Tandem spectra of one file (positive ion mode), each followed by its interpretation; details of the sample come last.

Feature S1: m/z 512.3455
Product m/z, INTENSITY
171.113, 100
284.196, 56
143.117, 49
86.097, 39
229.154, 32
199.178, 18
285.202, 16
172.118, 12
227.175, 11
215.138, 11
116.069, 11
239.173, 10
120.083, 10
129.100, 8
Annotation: Ion C25H46N5O6+, likely [M+H]+ of C25H45N5O6; structure open. Estimated probability 0.95. Eluted at 248 s.
Peak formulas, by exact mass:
284.196 C14H26N3O3+
229.154 C11H21N2O3+
227.175 C12H23N2O2+
215.138 C10H19N2O3+
171.113 C8H15N2O2+
143.117 C7H15N2O+
86.097 C5H12N+

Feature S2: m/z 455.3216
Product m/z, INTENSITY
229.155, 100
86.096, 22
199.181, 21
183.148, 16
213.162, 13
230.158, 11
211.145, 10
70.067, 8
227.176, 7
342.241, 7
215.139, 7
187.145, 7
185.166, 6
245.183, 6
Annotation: Ion C23H43N4O5+, likely [M+H]+ of C23H42N4O5; structure open. Class: Polypeptides. Estimated probability 0.96. Eluted at 256 s.
Peak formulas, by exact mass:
229.155 C11H21N2O3+
227.176 C12H23N2O2+
215.139 C10H19N2O3+
211.145 C11H19N2O2+
199.181 C11H23N2O+
187.145 C9H19N2O2+
86.096 C5H12N+

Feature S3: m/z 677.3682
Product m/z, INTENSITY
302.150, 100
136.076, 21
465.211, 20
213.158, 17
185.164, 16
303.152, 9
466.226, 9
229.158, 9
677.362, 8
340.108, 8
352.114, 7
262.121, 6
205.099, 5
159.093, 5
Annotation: Ion C36H49N6O7+, likely [M+H]+ of C36H48N6O7; structure open. Estimated probability 0.94. Eluted at 265 s.
Structure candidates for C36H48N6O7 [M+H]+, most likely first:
CCC(C)C(N)C(=O)NC(C(=O)NC(Cc1ccc(O)cc1)C(=O)N1CCCC1C(=O)NC(Cc1c[nH]c2ccccc12)C(=O)O)C(C)C: 20%
CCC(C)C(NC(=O)C(N)C(C)C)C(=O)NC(Cc1ccc(O)cc1)C(=O)N1CCCC1C(=O)NC(Cc1c[nH]c2ccccc12)C(=O)O (in silico): 13%
something else: 67%
Peak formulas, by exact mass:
677.362 C36H49N6O7+ (precursor)
352.114 C15H18N3O7+
340.108 C21H14N3O2+
302.150 C16H20N3O3+
229.158 C16H21O+
185.164 C10H21N2O+
136.076 C8H10NO+

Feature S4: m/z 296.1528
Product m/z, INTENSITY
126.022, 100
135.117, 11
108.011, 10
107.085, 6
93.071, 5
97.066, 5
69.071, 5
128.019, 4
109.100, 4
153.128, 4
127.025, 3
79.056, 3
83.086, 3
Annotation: Ion C12H26NO5S+, likely [M+H]+ of C12H25NO5S; structure open. Class: Fatty Acyls. Estimated probability 0.96. Eluted at 266 s.
Peak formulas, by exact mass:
153.128 C10H17O+ (C2H9NO4S lost)
135.117 C10H15+ (C2H11NO5S lost)
126.022 C2H8NO3S+ (C10H18O2 lost)
109.100 C8H13+ (C4H13NO5S lost)
108.011 C2H6NO2S+ (C10H20O3 lost)
107.085 C8H11+ (C4H15NO5S lost)
69.071 C5H9+

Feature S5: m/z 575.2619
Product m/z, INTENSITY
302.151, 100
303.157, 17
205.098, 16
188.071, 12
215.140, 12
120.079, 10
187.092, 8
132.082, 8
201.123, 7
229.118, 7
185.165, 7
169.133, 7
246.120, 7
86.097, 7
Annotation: Composition C30H35N6O6+; not identified further. Estimated probability 0.98. Eluted at 268 s.
Peak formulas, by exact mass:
302.151 C18H22O4+•
246.120 C8H16N5O4+
229.118 C10H17N2O4+
215.140 C10H19N2O3+
205.098 C11H13N2O2+
201.123 C9H17N2O3+
188.071 C11H10NO2+
185.165 C10H21N2O+
169.133 C9H17N2O+
86.097 C5H12N+

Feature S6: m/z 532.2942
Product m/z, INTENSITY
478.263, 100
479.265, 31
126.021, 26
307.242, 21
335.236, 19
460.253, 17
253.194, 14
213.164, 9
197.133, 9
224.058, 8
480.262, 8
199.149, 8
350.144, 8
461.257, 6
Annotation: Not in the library, but it fragments like a known compound (CC(CCC(O)C(C)C(=O)NCCS(=O)(=O)O)C1CCC2C3C(O)CC4CC(O)CCC4(C)C3CC(O)C12C) offset by -42.0470 = -C3H6. (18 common, 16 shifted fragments) Formula C26H45NO8S, [M+H]+. The scaffold is a hypothesis. Eluted at 276 s.
Peak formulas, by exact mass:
480.262 C22H42NO8S+ (C4H4 lost)
478.263 C26H40NO5S+ (3 H2O lost)
335.236 C24H31O+ (C2H15NO7S lost)
307.242 C23H31+
253.194 C19H25+
213.164 C16H21+
199.149 C15H19+
197.133 C15H17+
126.021 C2H8NO3S+

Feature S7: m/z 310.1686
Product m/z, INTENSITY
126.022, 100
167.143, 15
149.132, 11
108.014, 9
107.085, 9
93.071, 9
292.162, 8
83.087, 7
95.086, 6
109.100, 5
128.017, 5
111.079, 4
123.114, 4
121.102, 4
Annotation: Ion C13H28NO5S+, likely [M+H]+ of C13H27NO5S; structure open. Class: Fatty Acyls. Estimated probability 0.94. Eluted at 281 s.
Peak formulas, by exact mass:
167.143 C11H19O+ (C2H9NO4S lost)
149.132 C11H17+ (C2H11NO5S lost)
126.022 C2H8NO3S+ (C11H20O2 lost)
121.102 C9H13+ (C4H15NO5S lost)
107.085 C8H11+
95.086 C7H11+
93.071 C7H9+

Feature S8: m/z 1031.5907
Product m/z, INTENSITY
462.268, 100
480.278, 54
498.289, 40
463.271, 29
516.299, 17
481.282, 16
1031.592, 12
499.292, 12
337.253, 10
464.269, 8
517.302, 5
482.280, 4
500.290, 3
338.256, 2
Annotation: Composition C52H91N2O14S2+; not identified further. Class: Steroids and steroid derivatives. Estimated probability 1.00. Eluted at 286 s.
Peak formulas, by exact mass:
1031.592 C52H91N2O14S2+ (precursor)
498.289 C26H44NO6S+
482.280 C22H44NO8S+
480.278 C26H42NO5S+
464.269 C22H42NO7S+

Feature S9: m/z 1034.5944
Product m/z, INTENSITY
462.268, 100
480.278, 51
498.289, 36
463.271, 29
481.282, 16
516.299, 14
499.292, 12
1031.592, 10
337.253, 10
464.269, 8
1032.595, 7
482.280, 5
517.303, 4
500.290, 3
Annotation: Unassigned. Eluted at 289 s.

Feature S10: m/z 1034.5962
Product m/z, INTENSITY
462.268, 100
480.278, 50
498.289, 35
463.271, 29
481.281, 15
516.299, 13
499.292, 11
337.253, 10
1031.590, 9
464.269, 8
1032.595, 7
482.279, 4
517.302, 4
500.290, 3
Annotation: Unknown. Eluted at 291 s.

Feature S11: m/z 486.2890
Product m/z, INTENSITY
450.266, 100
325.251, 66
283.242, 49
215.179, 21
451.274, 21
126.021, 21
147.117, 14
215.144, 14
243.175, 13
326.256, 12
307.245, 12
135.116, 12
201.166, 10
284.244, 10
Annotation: C25H43NO6S, [M+H]+: CC(CC(=O)NCCS(=O)(=O)O)C1CCC2C3C(O)CC4CC(O)CCC4(C)C3CCC12C or an isomer (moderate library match). Eluted at 302 s.
Peak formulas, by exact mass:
451.274 C25H41NO4S+•
450.266 C25H40NO4S+ (2 H2O lost)
325.251 C23H33O+ (C2H11NO5S lost)
307.245 C20H35S+ (C5H9NO6 lost)
283.242 C21H31+
215.179 C16H23+
215.144 C15H19O+
147.117 C11H15+
135.116 C10H15+
126.021 C2H8NO3S+

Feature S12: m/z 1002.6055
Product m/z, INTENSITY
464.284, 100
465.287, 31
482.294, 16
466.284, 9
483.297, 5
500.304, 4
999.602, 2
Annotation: No confident match or formula. Eluted at 312 s.

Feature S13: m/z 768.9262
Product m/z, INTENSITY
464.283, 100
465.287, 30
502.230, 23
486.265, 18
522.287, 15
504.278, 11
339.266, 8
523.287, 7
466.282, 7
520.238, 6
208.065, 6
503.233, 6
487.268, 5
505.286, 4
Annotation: Unassigned. Eluted at 317 s.

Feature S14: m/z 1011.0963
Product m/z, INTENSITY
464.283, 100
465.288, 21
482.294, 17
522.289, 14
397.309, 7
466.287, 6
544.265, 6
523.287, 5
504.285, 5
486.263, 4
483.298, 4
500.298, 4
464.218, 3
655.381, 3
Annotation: Unassigned. Eluted at 320 s.

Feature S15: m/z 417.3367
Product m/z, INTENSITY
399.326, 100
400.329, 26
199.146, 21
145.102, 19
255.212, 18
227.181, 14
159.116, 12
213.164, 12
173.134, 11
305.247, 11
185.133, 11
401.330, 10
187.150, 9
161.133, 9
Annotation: Composition C27H45O3+; not identified further. Class: Steroids and steroid derivatives. Estimated probability 1.00. Eluted at 322 s.
Peak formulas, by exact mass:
399.326 C27H43O2+ (H2O lost)
305.247 C20H33O2+ (C7H12O lost)
213.164 C16H21+
185.133 C14H17+
161.133 C12H17+
159.116 C12H15+
145.102 C11H13+

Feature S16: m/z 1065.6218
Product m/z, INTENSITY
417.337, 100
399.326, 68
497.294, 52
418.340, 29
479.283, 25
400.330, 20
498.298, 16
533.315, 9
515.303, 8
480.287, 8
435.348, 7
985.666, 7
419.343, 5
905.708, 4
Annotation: Composition C54H97O16S2+; not identified further. Class: Steroids and steroid derivatives. Estimated probability 1.00. Eluted at 323 s.
Structure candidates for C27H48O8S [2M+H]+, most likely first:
5b-Cyprinol sulfate, CC(CCCC(CO)COS(=O)(=O)O)C1CCC2C3C(O)CC4CC(O)CCC4(C)C3CC(O)C12C: 24%
CC(CCCC(CO)COS(=O)(=O)O)C1CCC2C3C(O)CC4CC(O)CCC4(C)C3C(O)CC12C: 7%
CC(CCCC(C)(O)COS(=O)(=O)O)C1CCC2C3C(O)CC4CC(O)CCC4(C)C3CC(O)C12C: 3%
something else: 66%
Peak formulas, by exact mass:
985.666 C54H97O13S+ (SO3 lost)
515.303 C27H47O7S+
497.294 C27H45O6S+
479.283 C27H43O5S+
435.348 C27H47O4+
417.337 C27H45O3+
399.326 C27H43O2+

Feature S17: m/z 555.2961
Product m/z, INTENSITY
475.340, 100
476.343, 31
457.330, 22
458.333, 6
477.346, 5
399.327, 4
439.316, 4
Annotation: Ion C27H48NaO8S+, likely [M+Na]+ of C27H48O8S; structure open. Class: Steroids and steroid derivatives. Estimated probability 1.00. Eluted at 324 s.
Peak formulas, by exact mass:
475.340 C27H48NaO5+ (SO3 lost)
457.330 C27H46NaO4+ (H2O4S lost)

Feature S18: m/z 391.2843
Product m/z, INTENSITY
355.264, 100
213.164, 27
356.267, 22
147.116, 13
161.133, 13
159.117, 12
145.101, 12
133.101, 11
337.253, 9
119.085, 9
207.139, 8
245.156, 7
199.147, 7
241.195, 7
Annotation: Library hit: cholic acid; C24H40O5; [M+H-H2O]+; CC(CCC(=O)O)C1CCC2C3C(O)CC4CC(O)CCC4(C)C3CC(O)C12C. The isomer CC(CCC(=O)O)C1CCC2(O)C3C(O)CC4CC(O)CCC4(C)C3CCC12C fits about as well. Eluted at 342 s.
Peak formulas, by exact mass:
355.264 C24H35O2+ (2 H2O lost)
337.253 C24H33O+ (3 H2O lost)
241.195 C18H25+ (C6H14O4 lost)
213.164 C16H21+ (C8H18O4 lost)
207.139 C13H19O2+ (C11H20O2 lost)
199.147 C15H19+ (C9H20O4 lost)
161.133 C12H17+
159.117 C12H15+
147.116 C11H15+
145.101 C11H13+
133.101 C10H13+
119.085 C9H11+

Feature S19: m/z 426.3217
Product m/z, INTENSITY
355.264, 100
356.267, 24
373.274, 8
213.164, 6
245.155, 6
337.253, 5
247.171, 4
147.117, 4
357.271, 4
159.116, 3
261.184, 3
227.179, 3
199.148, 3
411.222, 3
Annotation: [M+NH4]+ of C24H40O5: cholic acid, CC(CCC(=O)O)C1CCC2C3C(O)CC4CC(O)CCC4(C)C3CC(O)C12C, or an isomer much like it. Estimated probability 0.99. Eluted at 343 s.
Structure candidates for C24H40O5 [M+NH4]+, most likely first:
cholic acid, CC(CCC(=O)O)C1CCC2C3C(O)CC4CC(O)CCC4(C)C3CC(O)C12C: 45%
Muricholic acid, CC(CCC(=O)O)C1CCC2C3C(O)C(O)C4CC(O)CCC4(C)C3CCC12C: 10%
CC(CCC(=O)O)C1C(O)CC2C3C(O)CC4CCCCC4(C)C3CC(O)C21C: 7%
CC(CCC(=O)O)C1CC(O)C2C3CCC4CC(O)CCC4(C)C3C(O)CC12C: 5%
1,3,12-Trihydroxycholan-24-oic acid, CC(CCC(=O)O)C1CCC2C3CCC4CC(O)CC(O)C4(C)C3CC(O)C12C: 4%
something else: 29%
Peak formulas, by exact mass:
373.274 C24H37O3+ (2 H2O + NH3 lost)
355.264 C24H35O2+ (H9NO3 lost)
337.253 C24H33O+ (H11NO4 lost)
213.164 C16H21+

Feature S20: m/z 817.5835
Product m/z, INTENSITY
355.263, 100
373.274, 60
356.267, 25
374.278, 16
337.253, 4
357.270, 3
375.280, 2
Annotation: Composition C48H81O10+; not identified further. Class: Steroids and steroid derivatives. Estimated probability 1.00. Eluted at 344 s.
Structure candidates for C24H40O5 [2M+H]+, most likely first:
cholic acid, CC(CCC(=O)O)C1CCC2C3C(O)CC4CC(O)CCC4(C)C3CC(O)C12C: 30%
something else: 70%
Peak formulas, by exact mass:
373.274 C24H37O3+
355.263 C24H35O2+

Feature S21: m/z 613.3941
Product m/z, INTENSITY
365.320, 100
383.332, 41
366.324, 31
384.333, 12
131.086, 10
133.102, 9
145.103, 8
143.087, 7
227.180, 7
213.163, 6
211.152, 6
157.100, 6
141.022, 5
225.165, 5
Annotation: No annotation. Eluted at 350 s.

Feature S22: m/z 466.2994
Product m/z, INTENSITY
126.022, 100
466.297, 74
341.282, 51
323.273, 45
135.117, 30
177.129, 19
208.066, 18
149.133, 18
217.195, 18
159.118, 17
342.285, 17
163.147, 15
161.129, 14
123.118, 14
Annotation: Composition C26H44NO4S+; not identified further. Class: Steroids and steroid derivatives. Estimated probability 1.00. Eluted at 355 s.
Peak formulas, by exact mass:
466.297 C26H44NO4S+ (precursor)
323.273 C24H35+ (C2H9NO4S lost)
217.195 C16H25+
159.118 C12H15+
149.133 C11H17+
135.117 C10H15+
126.022 C2H8NO3S+

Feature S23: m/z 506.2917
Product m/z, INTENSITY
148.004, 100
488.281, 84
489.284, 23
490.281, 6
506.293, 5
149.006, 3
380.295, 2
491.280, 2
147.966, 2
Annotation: Ion C26H45NNaO5S+, likely [M+Na]+ of C26H45NO5S; structure open. Class: Steroids and steroid derivatives. Estimated probability 1.00. Eluted at 356 s.
Structure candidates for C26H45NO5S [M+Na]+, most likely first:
CC(CCC(=O)NCCS(=O)(=O)O)C1CCC2C3C(O)CC4CCCCC4(C)C3CCC12C: 8%
CC(CCC(=O)NCCS(=O)(=O)O)C1CCC2C3CCC4CC(O)CCC4(C)C3CC(C)C12: 4%
something else: 88%
Peak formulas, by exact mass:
506.293 C26H45NNaO5S+ (precursor)
488.281 C26H43NNaO4S+ (H2O lost)

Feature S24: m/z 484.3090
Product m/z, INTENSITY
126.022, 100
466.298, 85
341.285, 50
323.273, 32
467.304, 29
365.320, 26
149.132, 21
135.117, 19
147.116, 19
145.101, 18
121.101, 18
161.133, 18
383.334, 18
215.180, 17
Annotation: C26H45NO5S, [M+H]+: Taurolithocholic acid or an isomer (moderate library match). CC(CCC(=O)NCCS(=O)(=O)O)C1CCC2C3CCC4CC(O)CCC4(C)C3CCC12C Could also be CC(CCC(=O)NCCS(=O)(=O)O)C1CCC2C3CCC4CCCCC4(C)C3CC(O)C12C. Eluted at 356 s.
Peak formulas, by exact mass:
466.298 C26H44NO4S+ (H2O lost)
341.285 C24H37O+ (C2H9NO4S lost)
323.273 C24H35+ (C2H11NO5S lost)
215.180 C16H23+
161.133 C12H17+
149.132 C11H17+
147.116 C11H15+
135.117 C10H15+
126.022 C2H8NO3S+
121.101 C9H13+

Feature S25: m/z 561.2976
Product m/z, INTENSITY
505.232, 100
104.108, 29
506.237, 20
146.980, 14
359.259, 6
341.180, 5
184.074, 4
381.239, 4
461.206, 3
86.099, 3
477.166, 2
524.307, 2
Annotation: Unassigned. Eluted at 394 s.

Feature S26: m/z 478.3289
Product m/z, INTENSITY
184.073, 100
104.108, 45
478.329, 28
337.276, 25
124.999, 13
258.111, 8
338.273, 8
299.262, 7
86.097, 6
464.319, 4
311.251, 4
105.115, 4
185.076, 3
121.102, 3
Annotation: Composition C24H49NO6P+; not identified further. Class: Glycerophospholipids. Estimated probability 1.00. Eluted at 399 s.
Peak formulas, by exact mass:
478.329 C24H49NO6P+ (precursor)
258.111 C8H21NO6P+
184.073 C5H15NO4P+
124.999 C2H6O4P+
104.108 C5H14NO+
86.097 C5H12N+

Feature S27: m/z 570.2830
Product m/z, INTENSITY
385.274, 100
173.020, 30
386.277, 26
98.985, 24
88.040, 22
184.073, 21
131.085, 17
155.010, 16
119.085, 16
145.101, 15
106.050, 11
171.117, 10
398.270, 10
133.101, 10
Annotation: [M+H]+ of C28H44NO9P. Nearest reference: LPS 22:6; the fit is partial. Belongs to lysophosphatidylserine. Eluted at 402 s.
Peak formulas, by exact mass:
398.270 C25H36NO3+ (C3H9O6P lost)
385.274 C25H37O3+ (C3H8NO6P lost)
173.020 C3H10O6P+
171.117 C13H15+
155.010 C3H8O5P+
145.101 C11H13+
133.101 C10H13+
131.085 C10H11+
119.085 C9H11+
106.050 C3H8NO3+
98.985 H4O4P+

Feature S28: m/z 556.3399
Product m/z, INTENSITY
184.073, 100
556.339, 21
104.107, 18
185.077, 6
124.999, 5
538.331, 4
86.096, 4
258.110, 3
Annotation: lysophosphatidylcholine; LPC 21:5; C29H50NO7P; [M+H]+. Double-bond position and branching are not determined. Eluted at 406 s.
Peak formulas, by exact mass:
556.339 C29H51NO7P+ (precursor)
538.331 C29H49NO6P+ (H2O lost)
184.073 C5H15NO4P+
124.999 C2H6O4P+
104.107 C5H14NO+

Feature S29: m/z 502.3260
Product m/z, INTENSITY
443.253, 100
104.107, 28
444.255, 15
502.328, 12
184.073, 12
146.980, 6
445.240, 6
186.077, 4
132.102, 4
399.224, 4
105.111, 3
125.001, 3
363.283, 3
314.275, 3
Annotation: Level 3: C24H50NO6P | [M+Na]+ | LPC O-16:1 or isomer. Belongs to ether lysophosphatidylcholine. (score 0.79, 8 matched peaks). Eluted at 415 s.
Peak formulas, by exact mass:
502.328 C24H50NNaO6P+ (precursor)
443.253 C21H41NaO6P+ (C3H9N lost)
104.107 C5H14NO+

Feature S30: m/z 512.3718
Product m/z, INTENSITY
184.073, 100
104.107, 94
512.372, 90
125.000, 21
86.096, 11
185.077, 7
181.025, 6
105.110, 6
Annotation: Composition C25H55NO7P+; not identified further. Class: Glycerophospholipids. Estimated probability 0.99. Eluted at 416 s.
Peak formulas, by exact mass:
512.372 C25H55NO7P+ (precursor)
184.073 C5H15NO4P+
181.025 C5H10O5P+
125.000 C2H6O4P+
104.107 C5H14NO+
86.096 C5H12N+

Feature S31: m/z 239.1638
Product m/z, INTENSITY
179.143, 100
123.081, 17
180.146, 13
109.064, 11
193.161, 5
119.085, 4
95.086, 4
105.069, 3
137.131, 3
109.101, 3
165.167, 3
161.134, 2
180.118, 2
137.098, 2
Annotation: Ion C14H23O3+, likely [M+H]+ of C14H22O3; structure open. Estimated probability 0.96. Eluted at 418 s.
Structure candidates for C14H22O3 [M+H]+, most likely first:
3,4-Dimethyl-5-pentyl-2-furanpropanoic acid, CCCCCc1oc(CCC(=O)O)c(C)c1C: 30%
2-(4-ethyl-2-oxo-3-pentylcyclopent-3-en-1-yl)acetic acid, CCCCCC1=C(CC)CC(CC(=O)O)C1=O: 5%
something else: 65%
Peak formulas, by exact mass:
179.143 C12H19O+ (C2H4O2 lost)
123.081 C8H11O+ (C6H12O2 lost)
119.085 C9H11+ (C5H12O3 lost)

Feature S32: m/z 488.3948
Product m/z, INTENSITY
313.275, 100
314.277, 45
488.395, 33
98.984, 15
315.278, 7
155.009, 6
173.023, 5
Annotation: Unknown. Eluted at 424 s.

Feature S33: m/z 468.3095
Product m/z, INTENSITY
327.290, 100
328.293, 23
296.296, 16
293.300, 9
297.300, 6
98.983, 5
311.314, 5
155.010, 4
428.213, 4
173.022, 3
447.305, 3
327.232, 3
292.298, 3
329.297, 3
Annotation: Level 3: LPE 17:0 | C22H46NO7P | [M+H]+. Eluted at 436 s.
Peak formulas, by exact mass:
327.290 C20H39O3+ (C2H8NO4P lost)
155.010 C3H8O5P+

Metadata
Source given for the study: food metagenome
Mass spectrometer: maXis
Material: Mackerel_raw
Method: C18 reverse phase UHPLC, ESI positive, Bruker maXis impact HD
Study: GFOP - Food - Beverage - Data set 1
